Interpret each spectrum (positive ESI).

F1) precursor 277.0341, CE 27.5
277.034:100(C13H9O7+ (precursor)) 259.111:1 259.024:42(C13H7O6+ (loss of H2O)) 241.013:5 231.029:29(C12H7O5+ (loss of CH2O2)) 215.034:5(C12H7O4+ (loss of CH2O3)) 213.018:6 203.034:6(C11H7O4+ (loss of C2H2O3)) 187.039:8(C11H7O3+ (loss of C2H2O4)) 185.023:4 175.039:5(C10H7O3+ (loss of C3H2O4)) 157.028:2 151.039:2 147.044:3(C9H7O2+ (loss of C4H2O5)) 139.039:1 131.049:1 129.034:1 127.039:1 123.044:1 119.050:1 103.055:2 91.055:1
Interpretation: Likely formula C13H8O7 ([M+H]+, ion C13H9O7+).
Chance of each structure for C13H8O7 [M+H]+: 0.09 urolithin M5, O=c1oc2c(O)c(O)ccc2c2c(O)c(O)c(O)cc12 | 0.04 O=C(O)c1cc(O)c2c3c(c(O)cc(O)c13)COC2=O (in silico) | 0.87 not listed

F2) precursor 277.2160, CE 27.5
277.216:77(C18H29O2+ (precursor)) 235.170:5(C15H23O2+ (loss of C3H6)) 163.148:5(C12H19+ (loss of C6H10O2)) 149.132:21(C11H17+ (loss of C7H12O2)) 147.117:6(C11H15+ (loss of C7H14O2)) 135.117:54(C10H15+ (loss of C8H14O2)) 133.101:13(C10H13+ (loss of C8H16O2)) 121.101:38(C9H13+ (loss of C9H16O2)) 119.086:10(C9H11+ (loss of C9H18O2)) 109.101:14(C8H13+ (loss of C10H16O2)) 107.086:53(C8H11+ (loss of C10H18O2)) 105.070:13(C8H9+ (loss of C10H20O2)) 95.086:23(C7H11+ (loss of C11H18O2)) 95.050:8(C6H7O+ (loss of C12H22O)) 93.070:100(C7H9+ (loss of C11H20O2)) 91.055:26(C7H7+ (loss of C11H22O2)) 83.086:7(C6H11+ (loss of C12H18O2)) 81.071:32(C6H9+ (loss of C12H20O2)) 79.055:71(C6H7+ (loss of C12H22O2)) 69.071:14(C5H9+) 67.055:34(C5H7+) 55.055:17(C4H7+)
Interpretation: C18H30O3, seen as [M+H-H2O]+: FA 18:3;O. The places of the oxygens and of any double bond are not determined.

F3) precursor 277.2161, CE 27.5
277.216:82(C18H29O2+ (precursor)) 235.169:8(C15H23O2+ (loss of C3H6)) 149.132:23(C11H17+ (loss of C7H12O2)) 147.117:8(C11H15+ (loss of C7H14O2)) 135.117:49(C10H15+ (loss of C8H14O2)) 133.101:11(C10H13+ (loss of C8H16O2)) 131.086:5(C10H11+ (loss of C8H18O2)) 121.101:49(C9H13+ (loss of C9H16O2)) 119.086:11(C9H11+ (loss of C9H18O2)) 109.101:14(C8H13+ (loss of C10H16O2)) 107.086:46(C8H11+ (loss of C10H18O2)) 105.070:16(C8H9+ (loss of C10H20O2)) 95.086:24(C7H11+ (loss of C11H18O2)) 95.050:9(C6H7O+ (loss of C12H22O)) 93.070:100(C7H9+ (loss of C11H20O2)) 91.055:27(C7H7+ (loss of C11H22O2)) 83.086:8(C6H11+ (loss of C12H18O2)) 81.071:35(C6H9+ (loss of C12H20O2)) 79.055:72(C6H7+ (loss of C12H22O2)) 69.071:15(C5H9+) 67.055:30(C5H7+) 55.055:16(C4H7+)
Interpretation: Ion formula C18H29O2+; adduct and structure open.

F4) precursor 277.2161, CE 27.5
277.216:89(C18H29O2+ (precursor)) 235.169:11(C15H23O2+ (loss of C3H6)) 149.133:21(C11H17+ (loss of C7H12O2)) 147.117:8(C11H15+ (loss of C7H14O2)) 135.117:49(C10H15+ (loss of C8H14O2)) 133.101:14(C10H13+ (loss of C8H16O2)) 121.101:48(C9H13+ (loss of C9H16O2)) 119.086:17(C9H11+ (loss of C9H18O2)) 109.102:16(C8H13+ (loss of C10H16O2)) 107.086:50(C8H11+ (loss of C10H18O2)) 105.070:21(C8H9+ (loss of C10H20O2)) 95.086:28(C7H11+ (loss of C11H18O2)) 95.049:10(C6H7O+ (loss of C12H22O)) 93.070:100(C7H9+ (loss of C11H20O2)) 91.055:25(C7H7+ (loss of C11H22O2)) 83.086:9(C6H11+ (loss of C12H18O2)) 81.071:39(C6H9+ (loss of C12H20O2)) 79.055:67(C6H7+ (loss of C12H22O2)) 69.071:17(C5H9+) 67.055:33(C5H7+) 57.071:9(C4H9+) 55.055:23(C4H7+)
Interpretation: Ion formula C18H29O2+; adduct and structure open.

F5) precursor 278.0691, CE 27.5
278.069:1(C10H16NO6S+ (precursor)) 153.018:4(C7H5O4+ (loss of C3H11NO2S)) 149.023:2 145.050:2 127.039:2 116.017:100(C4H6NOS+ (loss of C6H10O5)) 109.029:1 98.006:20(C4H4NS+ (loss of C6H12O6)) 97.029:3 85.029:10(C4H5O2+ (loss of C6H11NO4S)) 81.034:2 70.996:2 69.034:3 61.029:1
Interpretation: Likely formula C10H15NO6S ([M+H]+, ion C10H16NO6S+).
Chance of each structure for C10H15NO6S [M+H]+: 0.20 OCC1OC(OCc2cscn2)C(O)C(O)C1O (in silico) | 0.80 not listed

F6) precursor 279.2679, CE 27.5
279.268:19(C19H35O+ (precursor)) 261.257:7(C19H33+ (loss of H2O)) 149.132:7(C11H17+ (loss of C8H18O)) 149.023:36 137.133:9(C10H17+ (loss of C9H18O)) 135.117:10(C10H15+ (loss of C9H20O)) 123.117:17(C9H15+ (loss of C10H20O)) 121.101:9(C9H13+ (loss of C10H22O)) 111.117:8(C8H15+ (loss of C11H20O)) 109.101:44(C8H13+ (loss of C11H22O)) 107.086:8(C8H11+ (loss of C11H24O)) 97.102:12(C7H13+ (loss of C12H22O)) 95.086:81(C7H11+ (loss of C12H24O)) 93.070:10(C7H9+ (loss of C12H26O)) 85.065:5(C5H9O+ (loss of C14H26)) 83.086:13(C6H11+ (loss of C13H24O)) 81.071:100(C6H9+ (loss of C13H26O)) 79.055:9(C6H7+) 69.071:26(C5H9+) 67.055:24(C5H7+) 57.071:11(C4H9+) 55.055:14(C4H7+)
Interpretation: Ion formula C19H35O+; adduct and structure open.

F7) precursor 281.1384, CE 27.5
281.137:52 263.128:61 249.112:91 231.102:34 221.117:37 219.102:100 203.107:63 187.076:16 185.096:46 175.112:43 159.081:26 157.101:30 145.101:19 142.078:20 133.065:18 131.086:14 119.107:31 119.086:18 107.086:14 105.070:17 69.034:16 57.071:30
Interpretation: No annotation.

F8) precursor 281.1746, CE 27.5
281.174:64(C16H25O4+ (precursor)) 207.137:22 171.117:37(C13H15+ (loss of C3H10O4)) 161.132:21(C12H17+ (loss of C4H8O4)) 147.117:42(C11H15+ (loss of C5H10O4)) 145.101:16(C11H13+ (loss of C5H12O4)) 129.070:19(C10H9+ (loss of C6H16O4)) 119.086:35(C9H11+ (loss of C7H14O4)) 107.086:30(C8H11+ (loss of C8H14O4)) 105.070:55(C8H9+ (loss of C8H16O4)) 95.086:52(C7H11+ (loss of C9H14O4)) 95.050:34(C6H7O+ (loss of C10H18O3)) 93.070:81(C7H9+ (loss of C9H16O4)) 91.055:77(C7H7+ (loss of C9H18O4)) 83.050:48(C5H7O+ (loss of C11H18O3)) 81.070:76(C6H9+) 81.034:18(C5H5O+) 79.055:100(C6H7+) 69.071:21(C5H9+) 67.055:84(C5H7+) 57.034:31(C3H5O+) 55.055:36(C4H7+)
Interpretation: Ion formula C16H25O4+; adduct and structure open.

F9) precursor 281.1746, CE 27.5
281.174:95(C16H25O4+ (precursor)) 171.117:40(C13H15+ (loss of C3H10O4)) 161.132:32(C12H17+ (loss of C4H8O4)) 161.096:24(C11H13O+ (loss of C5H12O3)) 147.117:49(C11H15+ (loss of C5H10O4)) 133.101:39(C10H13+ (loss of C6H12O4)) 129.070:19(C10H9+ (loss of C6H16O4)) 121.101:20(C9H13+ (loss of C7H12O4)) 119.086:58(C9H11+ (loss of C7H14O4)) 107.086:45(C8H11+ (loss of C8H14O4)) 105.070:57(C8H9+ (loss of C8H16O4)) 95.086:55(C7H11+ (loss of C9H14O4)) 95.050:32(C6H7O+ (loss of C10H18O3)) 93.070:76(C7H9+ (loss of C9H16O4)) 91.055:71(C7H7+ (loss of C9H18O4)) 83.050:41(C5H7O+ (loss of C11H18O3)) 81.071:75(C6H9+) 79.055:100(C6H7+) 69.071:26(C5H9+) 67.055:93(C5H7+) 57.034:32(C3H5O+) 55.055:39(C4H7+)
Interpretation: Ion formula C16H25O4+; adduct and structure open.

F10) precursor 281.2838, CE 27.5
281.284:63(C19H37O+ (precursor)) 263.274:9(C19H35+ (loss of H2O)) 137.132:19(C10H17+ (loss of C9H20O)) 125.133:15(C9H17+ (loss of C10H20O)) 123.117:36(C9H15+ (loss of C10H22O)) 111.117:37(C8H15+ (loss of C11H22O)) 109.102:58(C8H13+ (loss of C11H24O)) 99.081:11(C6H11O+ (loss of C13H26)) 97.102:52(C7H13+ (loss of C12H24O)) 95.086:89(C7H11+ (loss of C12H26O)) 85.102:22(C6H13+ (loss of C13H24O)) 85.065:13(C5H9O+ (loss of C14H28)) 85.029:25 83.086:67(C6H11+ (loss of C13H26O)) 81.071:93(C6H9+) 79.055:10(C6H7+) 71.086:49(C5H11+) 69.071:100(C5H9+) 69.034:11(C4H5O+) 67.055:34(C5H7+) 57.071:64(C4H9+) 55.055:48(C4H7+)
Interpretation: Ion formula C19H37O+; adduct and structure open.

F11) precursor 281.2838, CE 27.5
281.284:63(C19H37O+ (precursor)) 263.274:9(C19H35+ (loss of H2O)) 137.132:19(C10H17+ (loss of C9H20O)) 125.133:15(C9H17+ (loss of C10H20O)) 123.117:36(C9H15+ (loss of C10H22O)) 111.117:37(C8H15+ (loss of C11H22O)) 109.102:58(C8H13+ (loss of C11H24O)) 99.081:11(C6H11O+ (loss of C13H26)) 97.102:52(C7H13+ (loss of C12H24O)) 95.086:89(C7H11+ (loss of C12H26O)) 85.102:22(C6H13+ (loss of C13H24O)) 85.065:13(C5H9O+ (loss of C14H28)) 85.029:25 83.086:67(C6H11+ (loss of C13H26O)) 81.071:93(C6H9+) 79.055:10(C6H7+) 71.086:49(C5H11+) 69.071:100(C5H9+) 69.034:11(C4H5O+) 67.055:34(C5H7+) 57.071:64(C4H9+) 55.055:48(C4H7+)
Interpretation: Ion formula C19H37O+; adduct and structure open.

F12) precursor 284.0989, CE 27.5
153.041:8(C5H5N4O2+ (loss of C5H9NO3)) 152.057:100(C5H6N5O+ (loss of C5H8O4)) 135.030:2 128.046:1 110.035:2 85.029:1
Interpretation: Likely formula C10H13N5O5 ([M+H]+, ion C10H14N5O5+).
Chance of each structure for C10H13N5O5 [M+H]+: 0.43 Guanosine, Nc1nc2c(ncn2C2OC(CO)C(O)C2O)c(=O)[nH]1 | 0.57 not listed

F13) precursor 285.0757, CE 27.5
285.076:9(C16H13O5+ (precursor)) 257.033:3 253.086:3 243.065:18(C14H11O4+ (loss of C2H2O)) 197.060:5(C13H9O2+ (loss of C3H4O3)) 191.034:100(C10H7O4+ (loss of C6H6O)) 183.029:3 163.039:15(C9H7O3+ (loss of C7H6O2)) 147.044:7(C9H7O2+ (loss of C7H6O3)) 145.049:6 135.044:13(C8H7O2+ (loss of C8H6O3)) 127.039:4(C6H7O3+ (loss of C10H6O2)) 123.044:9(C7H7O2+ (loss of C9H6O3)) 121.029:6(C7H5O2+ (loss of C9H8O3)) 107.050:6(C7H7O+ (loss of C9H6O4)) 97.029:5(C5H5O2+ (loss of C11H8O3)) 95.050:4 85.029:20(C4H5O2+) 79.055:9(C6H7+) 69.034:4(C4H5O+) 68.998:2 55.019:2
Interpretation: Likely formula C16H12O5 ([M+H]+, ion C16H13O5+).
Chance of each structure for C16H12O5 [M+H]+: 0.35 O=C1CC(c2ccc(O)cc2)c2cc3c(cc2O1)OCO3 | 0.65 not listed

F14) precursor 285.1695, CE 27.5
267.159:17(C15H23O4+ (loss of H2O)) 211.132:8(C12H19O3+ (loss of C3H6O2)) 193.122:50(C12H17O2+ (loss of C3H8O3)) 191.034:18 175.112:13(C12H15O+ (loss of C3H10O4)) 157.101:9(C12H13+ (loss of C3H12O5)) 147.117:8(C11H15+ (loss of C4H10O5)) 131.086:7(C10H11+ (loss of C5H14O5)) 129.070:7(C10H9+ (loss of C5H16O5)) 119.086:12(C9H11+ (loss of C6H14O5)) 111.081:10(C7H11O+ (loss of C8H14O4)) 107.049:9(C7H7O+ (loss of C8H18O4)) 105.070:14(C8H9+ (loss of C7H16O5)) 95.050:26(C6H7O+ (loss of C9H18O4)) 93.070:8(C7H9+ (loss of C8H16O5)) 91.055:18(C7H7+ (loss of C8H18O5)) 83.086:21(C6H11+) 81.070:13(C6H9+) 81.034:100(C5H5O+) 79.055:15(C6H7+) 67.055:15(C5H7+) 57.034:11(C3H5O+)
Interpretation: Likely formula C15H24O5 ([M+H]+, ion C15H25O5+).
Chance of each structure for C15H24O5 [M+H]+: 0.11 O=C(CCCCCCCc1ccco1)OCC(O)CO (in silico) | 0.10 CCC=CCC1C(=O)CCC1CC(=O)OCC(O)CO | 0.79 not listed

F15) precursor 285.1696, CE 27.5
285.170:100(C15H25O5+ (precursor)) 211.133:56(C12H19O3+ (loss of C3H6O2)) 193.122:80(C12H17O2+ (loss of C3H8O3)) 175.112:23(C12H15O+ (loss of C3H10O4)) 157.101:17(C12H13+ (loss of C3H12O5)) 147.117:22(C11H15+ (loss of C4H10O5)) 119.086:25(C9H11+ (loss of C6H14O5)) 111.081:18(C7H11O+ (loss of C8H14O4)) 105.070:28(C8H9+ (loss of C7H16O5)) 95.086:16(C7H11+ (loss of C8H14O5)) 95.050:34(C6H7O+ (loss of C9H18O4)) 93.070:20(C7H9+ (loss of C8H16O5)) 91.055:42(C7H7+ (loss of C8H18O5)) 85.029:72(C4H5O2+) 83.086:31(C6H11+) 83.050:19(C5H7O+) 81.071:40(C6H9+) 81.034:82(C5H5O+) 79.055:35(C6H7+) 67.055:31(C5H7+) 57.034:40(C3H5O+) 55.055:21(C4H7+)
Interpretation: Likely formula C15H24O5 ([M+H]+, ion C15H25O5+).
Chance of each structure for C15H24O5 [M+H]+: 0.11 O=C(CCCCCCCc1ccco1)OCC(O)CO (in silico) | 0.10 CCC=CCC1C(=O)CCC1CC(=O)OCC(O)CO | 0.79 not listed

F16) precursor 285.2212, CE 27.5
285.221:9(C20H29O+ (precursor)) 187.149:4 185.132:6(C14H17+ (loss of C6H12O)) 157.101:3 145.101:4(C11H13+ (loss of C9H16O)) 135.080:6(C9H11O+ (loss of C11H18)) 131.086:4 125.096:4(C8H13O+ (loss of C12H16)) 119.086:30(C9H11+ (loss of C11H18O)) 109.102:5(C8H13+ (loss of C12H16O)) 107.086:4 105.070:14(C8H9+ (loss of C12H20O)) 95.086:7(C7H11+ (loss of C13H18O)) 93.070:5(C7H9+ (loss of C13H20O)) 91.055:5(C7H7+ (loss of C13H22O)) 83.050:100(C5H7O+) 81.071:4(C6H9+) 79.055:3 70.080:4 69.071:4 67.055:5(C5H7+) 55.055:11(C4H7+)
Interpretation: Ion formula C20H29O+; adduct and structure open. Likely class: Prenol lipids.

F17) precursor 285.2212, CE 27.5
285.221:13(C20H29O+ (precursor)) 253.086:9 225.091:4 187.148:32(C14H19+ (loss of C6H10O)) 185.133:6(C14H17+ (loss of C6H12O)) 159.117:7(C12H15+ (loss of C8H14O)) 157.101:4 145.101:8(C11H13+ (loss of C9H16O)) 143.086:3 131.086:6(C10H11+ (loss of C10H18O)) 119.086:18(C9H11+ (loss of C11H18O)) 109.101:3 107.086:3 105.070:8(C8H9+ (loss of C12H20O)) 95.086:6(C7H11+ (loss of C13H18O)) 93.070:4 91.055:4 83.050:100(C5H7O+) 81.071:6(C6H9+) 69.071:4(C5H9+) 67.055:3 55.055:12(C4H7+)
Interpretation: Ion formula C20H29O+; adduct and structure open. Likely class: Prenol lipids.

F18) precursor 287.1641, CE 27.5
287.164:31(C18H23O3+ (precursor)) 259.169:13(C17H23O2+ (loss of CO)) 242.162:5 241.159:100(C17H21O+ (loss of CH2O2)) 199.112:6(C14H15O+ (loss of C4H8O2)) 191.070:5(C11H11O3+ (loss of C7H12)) 187.112:56(C13H15O+ (loss of C5H8O2)) 185.096:11(C13H13O+ (loss of C5H10O2)) 175.112:9(C12H15O+ (loss of C6H8O2)) 173.096:8(C12H13O+ (loss of C6H10O2)) 171.080:30(C12H11O+ (loss of C6H12O2)) 163.075:5(C10H11O2+ (loss of C8H12O)) 161.096:5(C11H13O+ (loss of C7H10O2)) 159.080:11(C11H11O+ (loss of C7H12O2)) 147.080:25(C10H11O+ (loss of C8H12O2)) 145.065:5(C10H9O+ (loss of C8H14O2)) 135.080:3 121.065:8(C8H9O+ (loss of C10H14O2)) 119.086:3 105.070:3 95.086:11(C7H11+ (loss of C11H12O3)) 81.071:4(C6H9+)
Interpretation: Ion formula C18H23O3+; adduct and structure open.

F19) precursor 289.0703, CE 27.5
289.071:14(C15H13O6+ (precursor)) 271.060:8(C15H11O5+ (loss of H2O)) 261.076:10(C14H13O5+ (loss of CO)) 259.060:11(C14H11O5+ (loss of CH2O)) 231.065:7(C13H11O4+ (loss of C2H2O2)) 163.039:21(C9H7O3+ (loss of C6H6O3)) 151.039:26(C8H7O3+ (loss of C7H6O3)) 149.023:12(C8H5O3+ (loss of C7H8O3)) 139.039:58(C7H7O3+ (loss of C8H6O3)) 137.023:3 135.044:100(C8H7O2+ (loss of C7H6O4)) 131.049:3 127.039:13(C6H7O3+ (loss of C9H6O3)) 123.044:55(C7H7O2+ (loss of C8H6O4)) 117.034:3 111.044:34(C6H7O2+ (loss of C9H6O4)) 107.049:4(C7H7O+ (loss of C8H6O5)) 95.050:4(C6H7O+ (loss of C9H6O5)) 93.034:7(C6H5O+ (loss of C9H8O5)) 89.039:3 79.055:3 65.039:7(C5H5+)
Interpretation: Likely formula C15H12O6 ([M+H]+, ion C15H13O6+).
Chance of each structure for C15H12O6 [M+H]+: 0.11 2-(3,4-dihydroxyphenyl)-2H-chromene-3,5,7-triol, OC1=Cc2c(O)cc(O)cc2OC1c1ccc(O)c(O)c1 | 0.03 O=C1Oc2cc(O)cc(O)c2CC1c1ccc(O)cc1O | 0.03 2-(2,6-dihydroxyphenyl)-5,7-dihydroxy-4H-chromen-3-one, O=C1Cc2c(O)cc(O)cc2OC1c1c(O)cccc1O | 0.83 not listed

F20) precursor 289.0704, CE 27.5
289.070:14(C15H13O6+ (precursor)) 271.060:8(C15H11O5+ (loss of H2O)) 261.076:10(C14H13O5+ (loss of CO)) 259.060:12(C14H11O5+ (loss of CH2O)) 231.065:7(C13H11O4+ (loss of C2H2O2)) 179.034:3 163.039:19(C9H7O3+ (loss of C6H6O3)) 151.039:23(C8H7O3+ (loss of C7H6O3)) 149.023:9(C8H5O3+ (loss of C7H8O3)) 139.039:53(C7H7O3+ (loss of C8H6O3)) 137.024:4 135.044:100(C8H7O2+ (loss of C7H6O4)) 131.049:3 127.039:10(C6H7O3+ (loss of C9H6O3)) 123.044:70(C7H7O2+ (loss of C8H6O4)) 117.034:3 111.044:33(C6H7O2+ (loss of C9H6O4)) 107.050:6(C7H7O+ (loss of C8H6O5)) 95.049:3 93.034:6(C6H5O+ (loss of C9H8O5)) 89.039:3 65.039:7(C5H5+)
Interpretation: Likely formula C15H12O6 ([M+H]+, ion C15H13O6+).
Chance of each structure for C15H12O6 [M+H]+: 0.11 2-(3,4-dihydroxyphenyl)-2H-chromene-3,5,7-triol, OC1=Cc2c(O)cc(O)cc2OC1c1ccc(O)c(O)c1 | 0.03 O=C1Oc2cc(O)cc(O)c2CC1c1ccc(O)cc1O | 0.03 2-(2,6-dihydroxyphenyl)-5,7-dihydroxy-4H-chromen-3-one, O=C1Cc2c(O)cc(O)cc2OC1c1c(O)cccc1O | 0.83 not listed

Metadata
Organism listed for the study: Vernicia fordii
Instrument: Q Exactive
Study: Reference metabolome of Vernicia fordii, several tissues, redundant spectra removed
